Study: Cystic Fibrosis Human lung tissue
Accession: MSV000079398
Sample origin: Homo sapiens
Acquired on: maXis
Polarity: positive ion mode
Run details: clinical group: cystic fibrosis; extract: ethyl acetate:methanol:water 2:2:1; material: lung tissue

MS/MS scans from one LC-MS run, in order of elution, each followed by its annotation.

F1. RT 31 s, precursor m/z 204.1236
{129.077, 0.023} / {144.103, 0.071} <C7H14NO2+ (C2H4O2 lost)> / {145.050, 0.205} <C6H9O4+ (C3H9N lost)> / {146.054, 0.049} / {204.123, 1.000} <C9H18NO4+ (precursor)>
Identity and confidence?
Ion formula C9H18NO4+; adduct and structure open.

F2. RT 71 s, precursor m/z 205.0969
{91.055, 0.071} <C7H7+> / {115.055, 0.064} <C9H7+ (C2H6N2O2 lost)> / {116.052, 0.054} / {117.060, 0.055} / {118.064, 0.479} <C8H8N+ (C3H5NO2 lost)> / {119.065, 0.057} / {130.065, 0.085} <C9H8N+ indolylmethyl (quinolinium)> / {132.080, 0.163} <C9H10N+ (C2H3NO2 lost)> / {133.084, 0.045} / {142.062, 0.139} / {143.073, 0.151} / {144.081, 0.214} <C10H10N+ (CH3NO2 lost)> / {146.060, 0.587} <C9H8NO+ (C2H5NO lost)> / {147.064, 0.079} / {159.091, 0.158} <C10H11N2+ tryptophan immonium> / {160.105, 0.061} / {170.060, 0.057} <C11H8NO+ (H2O + NH3 lost)> / {188.071, 1.000} <C11H10NO2+ (NH3 lost)> / {189.074, 0.113} / {205.096, 0.039} <C11H13N2O2+ (precursor)>
What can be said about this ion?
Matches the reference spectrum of Tryptophan. Formula C11H12N2O2, ion [M+H]+, structure NC(Cc1c[nH]c2ccccc12)C(=O)O.

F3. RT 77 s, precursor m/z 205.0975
{91.054, 0.045} <C7H7+> / {115.052, 0.110} / {117.057, 0.045} / {118.065, 0.412} <C8H8N+ (C3H5NO2 lost)> / {119.070, 0.036} / {130.064, 0.093} <C9H8N+ indolylmethyl (quinolinium)> / {132.081, 0.230} <C9H10N+ (C2H3NO2 lost)> / {142.066, 0.078} <C10H8N+ (CH5NO2 lost)> / {143.073, 0.191} / {144.081, 0.205} <C10H10N+ (CH3NO2 lost)> / {145.051, 0.054} / {146.059, 0.597} <C9H8NO+ (C2H5NO lost)> / {147.064, 0.053} / {159.092, 0.104} <C10H11N2+ tryptophan immonium> / {160.095, 0.051} / {170.059, 0.060} <C11H8NO+ (H2O + NH3 lost)> / {188.070, 1.000} <C11H10NO2+ (NH3 lost)> / {189.074, 0.219}
Annotation?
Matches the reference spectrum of Tryptophan. Formula C11H12N2O2, ion [M+H]+, structure NC(Cc1c[nH]c2ccccc12)C(=O)O. Compound class: Organoheterocyclic compounds / Indoles and derivatives.

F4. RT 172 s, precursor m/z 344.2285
{133.086, 0.165} <C6H13O3+> / {177.111, 0.184} <C8H17O4+> / {178.114, 0.030} / {221.139, 0.079} / {229.116, 0.026} / {239.150, 0.042} <C10H23O6+> / {265.170, 0.026} / {283.171, 0.071} / {309.188, 0.037} / {327.202, 1.000} <C14H31O8+ (NH3 lost)> / {328.204, 0.122} / {329.208, 0.052} / {344.228, 0.084} <C14H34NO8+ (precursor)>
Best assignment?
C14H30O8, seen as [M+NH4]+; assigned to heptaethylene glycol, OCCOCCOCCOCCOCCOCCOCCO. Class: Organooxygen compounds.
Possible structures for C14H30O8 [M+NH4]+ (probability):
heptaethylene glycol, OCCOCCOCCOCCOCCOCCOCCO: 95%
not listed: 5%

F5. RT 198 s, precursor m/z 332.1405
{169.078, 0.022} / {173.127, 0.024} / {176.069, 0.024} <C10H10NO2+> / {189.051, 0.030} / {203.062, 0.054} / {204.069, 0.046} / {205.071, 0.033} / {215.103, 0.042} / {216.066, 0.020} <C12H10NO3+> / {218.053, 0.044} / {227.099, 0.021} <C14H12FN2+> / {231.057, 0.428} <C12H8FN2O2+> / {232.062, 0.033} / {245.109, 0.179} / {246.110, 0.051} / {288.149, 0.250} <C16H19FN3O+ (CO2 lost)> / {294.124, 0.052} / {314.128, 0.396} <C17H17FN3O2+ (H2O lost)> / {315.134, 0.064} / {316.126, 0.021} / {332.141, 1.000} <C17H19FN3O3+ (precursor)>
Best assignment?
C17H19FN3O3+; most likely C17H18FN3O3 as [M+H]+. No structure assigned. Class: Quinolines and derivatives.

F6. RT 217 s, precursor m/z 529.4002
{100.076, 0.028} <C5H10NO+ methylene-morpholinium> / {110.096, 0.016} <C7H12N+> / {112.112, 0.087} <C7H14N+> / {113.113, 0.013} / {126.091, 0.012} <C7H12NO+> / {142.087, 0.021} <C7H12NO2+> / {161.133, 0.017} <C12H17+> / {171.117, 0.019} <C13H15+> / {187.108, 0.023} <C8H15N2O3+> / {253.196, 0.021} <C19H25+> / {271.206, 0.012} <C19H27O+> / {334.176, 0.010} / {340.264, 0.023} <C23H34NO+> / {358.274, 0.107} <C23H36NO2+> / {359.277, 0.029} / {376.283, 0.048} <C23H38NO3+> / {377.285, 0.015} / {400.282, 0.016} <C25H38NO3+> / {401.275, 0.012} <C24H37N2O3+> / {413.316, 0.065} / {414.322, 0.020} / {418.297, 0.010} <C25H40NO4+> / {419.299, 0.012} <C29H39O2+> / {427.332, 0.017} <C27H43N2O2+> / {428.333, 0.016} <C31H42N+> / {429.346, 0.016} <C27H45N2O2+> / {445.336, 0.016} / {487.353, 0.201} <C29H47N2O4+ (C3H6 lost)> / {488.354, 0.088} / {489.359, 0.017} / {527.263, 0.013} / {529.401, 1.000} <C32H53N2O4+ (precursor)>
Annotation?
C32H53N2O4, seen as [M]+; assigned to Rocuronium, C=CC[N+]1(C2CC3C4CCC5CC(O)C(N6CCOCC6)CC5(C)C4CCC3(C)C2OC(C)=O)CCCC1. Class: Steroids and steroid derivatives.
Possible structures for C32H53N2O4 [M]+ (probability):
Rocuronium, C=CC[N+]1(C2CC3C4CCC5CC(O)C(N6CCOCC6)CC5(C)C4CCC3(C)C2OC(C)=O)CCCC1: 92%
not listed: 8%

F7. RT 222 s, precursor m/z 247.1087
{91.058, 0.033} / {115.055, 0.101} <C9H7+> / {117.059, 0.061} / {118.066, 0.196} <C8H8N+> / {119.068, 0.025} / {130.065, 0.425} <C9H8N+ indolylmethyl (quinolinium)> / {131.068, 0.074} / {132.081, 0.450} <C9H10N+> / {133.084, 0.063} / {140.050, 0.040} / {142.065, 0.207} <C10H8N+> / {143.073, 0.140} / {144.081, 0.228} <C10H10N+> / {145.084, 0.025} / {146.060, 0.604} <C9H8NO+> / {147.065, 0.077} / {158.081, 0.079} <C7H12NO3+ (C6H3N lost)> / {159.092, 1.000} <C10H11N2+ tryptophan immonium> / {160.094, 0.174} / {169.077, 0.042} <C11H9N2+ (C2H6O3 lost)> / {170.061, 0.375} <C11H8NO+ (C2H7NO2 lost)> / {171.065, 0.052} / {183.089, 0.069} / {184.076, 0.053} / {187.061, 0.029} / {187.086, 0.270} <C11H11N2O+ (C2H4O2 lost)> / {188.071, 0.895} <C11H10NO2+ (C2H5NO lost)> / {189.074, 0.118} / {190.074, 0.024} / {201.103, 0.920} <C12H13N2O+ (CH2O2 lost)> / {202.105, 0.077} / {205.097, 0.345} <C11H13N2O2+ (C2H2O lost)> / {211.090, 0.026} / {229.097, 0.085} <C13H13N2O2+ (H2O lost)> / {230.078, 0.029} / {247.111, 0.055}
Annotation?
[M+H]+, C13H14N2O3, CC(=O)NC(Cc1c[nH]c2ccccc12)C(=O)O, N-Acetyltryptophan [level 2]. (Organic acids and derivatives / Carboxylic acids and derivatives)

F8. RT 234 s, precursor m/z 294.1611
{143.074, 0.031} / {154.069, 0.021} / {167.077, 0.037} / {168.081, 0.054} <C12H10N+> / {169.089, 0.064} / {170.096, 0.683} <C12H12N+> / {171.069, 0.018} / {171.098, 0.108} / {172.105, 0.019} / {182.099, 0.053} / {183.099, 0.015} / {184.113, 0.419} <C13H14N+> / {185.115, 0.093} / {212.107, 0.132} <C14H14NO+ (C4H6N2 lost)> / {294.162, 1.000} <C18H20N3O+ (precursor)>
Best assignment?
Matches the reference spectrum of ondansetron. Formula C18H19N3O, ion [M+H]+, structure Cc1nccn1CC1CCc2c(c3ccccc3n2C)C1=O. Belongs to Indoles and derivatives.

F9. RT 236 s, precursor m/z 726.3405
{129.102, 0.422} <C6H13N2O+> / {130.108, 0.050} / {166.090, 0.068} / {213.087, 0.105} / {226.116, 0.104} / {237.125, 0.067} / {238.123, 0.041} / {240.136, 0.137} / {244.128, 0.059} / {258.146, 0.071} / {265.123, 0.072} / {277.161, 0.057} / {294.180, 0.062} / {355.166, 0.064} / {405.210, 0.041} / {415.162, 0.061} / {544.213, 0.048} / {585.242, 0.050} / {657.287, 0.038} <C35H38FN6O6+ (C4H7N lost)> / {714.348, 0.054} / {723.350, 0.098} / {723.854, 0.083} / {724.354, 0.062} / {726.341, 1.000} <C39H45FN7O6+ (precursor)>
Identity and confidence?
Ion C39H45FN7O6+; neutral C39H44FN7O6, RDBE 21; structure open.

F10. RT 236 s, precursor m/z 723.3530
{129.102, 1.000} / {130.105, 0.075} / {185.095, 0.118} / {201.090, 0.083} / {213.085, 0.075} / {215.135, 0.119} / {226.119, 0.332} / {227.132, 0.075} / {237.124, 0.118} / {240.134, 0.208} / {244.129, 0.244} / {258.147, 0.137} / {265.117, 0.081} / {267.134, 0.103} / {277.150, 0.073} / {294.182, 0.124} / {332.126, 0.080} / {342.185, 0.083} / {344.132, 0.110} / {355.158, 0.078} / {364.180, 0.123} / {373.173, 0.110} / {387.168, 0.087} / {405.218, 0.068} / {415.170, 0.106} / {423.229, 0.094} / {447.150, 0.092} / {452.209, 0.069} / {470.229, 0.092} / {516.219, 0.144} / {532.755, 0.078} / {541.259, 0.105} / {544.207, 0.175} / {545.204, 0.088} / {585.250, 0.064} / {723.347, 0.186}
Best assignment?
No confident match or formula.

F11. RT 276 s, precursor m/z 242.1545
{152.062, 0.208} / {153.066, 0.025} / {165.070, 0.295} <C13H9+ (C3H11NO lost)> / {166.076, 0.146} / {167.086, 1.000} <C13H11+ (C3H9NO lost)> / {168.089, 0.129}
Which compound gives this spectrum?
Ion formula C16H20NO+; adduct and structure open. Class: Benzene and substituted derivatives.

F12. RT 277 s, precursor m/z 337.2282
{105.068, 0.213} <C8H9+> / {132.081, 0.058} <C9H10N+> / {150.094, 0.045} / {188.143, 0.325} <C13H18N+> / {189.146, 0.071} / {216.138, 0.046} <C14H18NO+> / {337.226, 1.000} <C22H29N2O+ (precursor)>
Annotation?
Level 2: C22H28N2O | [M+H]+ | C1CC(N(C(=O)CC)c2ccccc2)CCN1CCc1ccccc1

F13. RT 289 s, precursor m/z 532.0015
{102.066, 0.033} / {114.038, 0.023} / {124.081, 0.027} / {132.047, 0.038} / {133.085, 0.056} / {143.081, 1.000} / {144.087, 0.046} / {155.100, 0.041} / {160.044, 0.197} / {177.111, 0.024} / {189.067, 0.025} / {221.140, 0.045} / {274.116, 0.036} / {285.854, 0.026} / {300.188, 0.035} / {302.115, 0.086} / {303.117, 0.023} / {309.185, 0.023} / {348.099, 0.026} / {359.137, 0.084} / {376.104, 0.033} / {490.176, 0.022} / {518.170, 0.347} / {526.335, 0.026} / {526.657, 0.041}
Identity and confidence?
No confident match or formula.

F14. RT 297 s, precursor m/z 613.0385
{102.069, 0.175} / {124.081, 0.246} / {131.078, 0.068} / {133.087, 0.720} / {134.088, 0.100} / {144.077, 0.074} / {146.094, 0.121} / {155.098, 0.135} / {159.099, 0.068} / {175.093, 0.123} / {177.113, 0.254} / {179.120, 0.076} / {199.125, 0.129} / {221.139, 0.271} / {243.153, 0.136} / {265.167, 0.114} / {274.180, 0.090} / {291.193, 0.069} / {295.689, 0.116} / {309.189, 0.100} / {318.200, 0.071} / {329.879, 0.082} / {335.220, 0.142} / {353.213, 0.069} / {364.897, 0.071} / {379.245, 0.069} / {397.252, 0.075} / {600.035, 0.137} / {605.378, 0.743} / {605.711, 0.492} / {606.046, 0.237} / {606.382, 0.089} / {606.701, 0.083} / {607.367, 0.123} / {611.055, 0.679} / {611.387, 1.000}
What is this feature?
Unassigned.

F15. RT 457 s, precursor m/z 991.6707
{104.107, 0.170} <C5H14NO+> / {184.074, 0.544} / {185.078, 0.052} / {459.249, 0.041} / {478.326, 0.182} / {479.332, 0.021} / {496.340, 1.000} / {497.348, 0.233} / {498.346, 0.067} / {510.345, 0.033} / {518.324, 0.039} / {599.424, 0.029} / {991.672, 0.520} <C48H101N2O14P2+ (precursor)>
Identity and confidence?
Ion formula C48H101N2O14P2+; adduct and structure open. Class: Glycerophospholipids.

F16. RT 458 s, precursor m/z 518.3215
{104.106, 0.236} <C5H14NO+> / {105.110, 0.024} / {146.981, 0.173} <C2H5NaO4P+> / {184.072, 0.021} / {239.232, 0.027} / {313.274, 0.163} <C19H37O3+> / {314.279, 0.032} / {459.246, 0.347} <C21H41NaO7P+ (C3H9N lost)> / {460.252, 0.180} / {461.264, 0.021} / {518.321, 1.000} <C24H50NNaO7P+ (precursor)>
What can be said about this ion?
[M+Na]+ of C24H50NO7P. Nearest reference: LPC 16:0; the fit is partial.

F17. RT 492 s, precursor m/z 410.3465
{133.086, 0.067} / {177.114, 0.061} / {221.139, 0.044} / {239.148, 0.213} <C10H23O6+> / {240.155, 0.071} / {243.231, 0.062} / {287.261, 0.057} / {393.319, 1.000} <C21H45O6+ (NH3 lost)> / {394.323, 0.166} / {395.329, 0.041}
Best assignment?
C21H48NO6+; most likely C21H44O6 as [M+NH4]+. No structure assigned. Class: Organooxygen compounds.
Possible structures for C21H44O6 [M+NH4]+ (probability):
2-[2-[2-[2-(2-undecoxyethoxy)ethoxy]ethoxy]ethoxy]ethanol, CCCCCCCCCCCOCCOCCOCCOCCOCCO: 45%
CC(C)CCCCCCCCOCCOCCOCCOCCOCCO: 9%
CCC(C)CCCCCCCOCCOCCOCCOCCOCCO: 7%
CCCCCCCC(C)CCOCCOCCOCCOCCOCCO: 4%
not listed: 35%

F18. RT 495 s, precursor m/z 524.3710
{98.988, 0.033} / {125.000, 0.115} / {166.062, 0.028} / {184.074, 1.000} / {185.077, 0.064} / {341.306, 0.144} <C21H41O3+> / {421.273, 0.053} <C21H42O6P+> / {506.358, 0.024} / {508.305, 0.025} / {524.370, 0.586} <C26H55NO7P+ (precursor)>
What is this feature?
Ion formula C26H55NO7P+; adduct and structure open. Class: Glycerophospholipids.
